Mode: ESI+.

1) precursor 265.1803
Major (>25%)	57.0342 [C3H5O+] / 67.0551 [C5H7+] / 69.0707 [C5H9+] / 71.0497 [C4H7O+] / 79.0549 [C6H7+] / 81.0341 [C5H5O+] / 81.0706 [C6H9+] / 91.0548 [C7H7+] / 93.0707 [C7H9+] / 95.0497 [C6H7O+] / 95.0864 [C7H11+] / 105.0703 [C8H9+] / 107.0496 [C7H7O+] / 107.0862 [C8H11+] / 109.1014 [C8H13+] / 119.0857 [C9H11+] / 121.1016 [C9H13+] / 131.0859 [C10H11+] / 247.1341 / 247.1699 [C16H23O2+] / 248.1283 / 265.1803 [precursor]
Annotation: Ion formula C16H25O3+; adduct and structure open. (p = 1.00). Elutes at 11.9 min.

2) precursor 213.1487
Major (>25%)	71.0864 [C5H11+] / 79.0550 [C6H7+] / 81.0706 [C6H9+] / 88.0764 / 93.0706 [C7H9+] / 99.0811 [C6H11O+] / 107.0862 [C8H11+] / 121.1017 [C9H13+] / 131.0862 [C10H11+] / 149.0966 [C10H13O+] / 195.1384 [C12H19O2+]
Minor (<25%)	67.0551 [C5H7+] / 69.0707 [C5H9+] / 71.0500 [C4H7O+] / 95.0862 [C7H11+] / 105.0705 [C8H9+] / 107.0498 [C7H7O+] / 109.1019 [C8H13+] / 149.1330 [C11H17+] / 150.1002 / 167.1072 [C10H15O2+] / 167.1436 [C11H19O+]
Annotation: Ion formula C12H21O3+; adduct and structure open. (p = 1.00). Elutes at 11.5 min.

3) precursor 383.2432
Major (>25%)	69.0343 / 71.0500 [C4H7O+] / 81.0706 [C6H9+] / 85.0292 / 93.0706 [C7H9+] / 95.0863 [C7H11+] / 105.0705 [C8H9+] / 107.0862 [C8H11+] / 109.1019 [C8H13+] / 119.0861 [C9H11+] / 121.1016 [C9H13+] / 123.1171 [C9H15+] / 127.1122 / 131.0862 [C10H11+] / 133.1017 [C10H13+] / 135.1174 [C10H15+] / 145.1013 [C11H13+] / 147.1170 [C11H15+] / 159.1172 [C12H15+] / 347.2230 [C21H31O4+] / 365.2337 [C21H33O5+] / 383.2449 [precursor]
Annotation: Level 3: related to the [M+H]+ ion of 1-methyl-4-(6-methylhept-5-en-2-yl)-2,3-dioxabicyclo[2.2.2]oct-5-ene, CC(C)=CCCC(C)C12C=CC(C)(CC1)OO2, with +C6H10O4 (+146.0579 Da). 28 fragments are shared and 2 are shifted. So [M+H]+ of C21H34O6. The scaffold is a hypothesis. Elutes at 11.5 min.

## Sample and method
Organism or sample type: Cyrtopodium glutiniferum
Instrument: Q Exactive Plus
Study design: Extracts of the orchid Cyrtopodium glutiniferum from the Brazilian Atlantic Forest were profiled by LC-MS for bioprospecting of potentially therapeutic compounds. Runs come from two sample groups, each with three samples injected in triplicate.
Preparation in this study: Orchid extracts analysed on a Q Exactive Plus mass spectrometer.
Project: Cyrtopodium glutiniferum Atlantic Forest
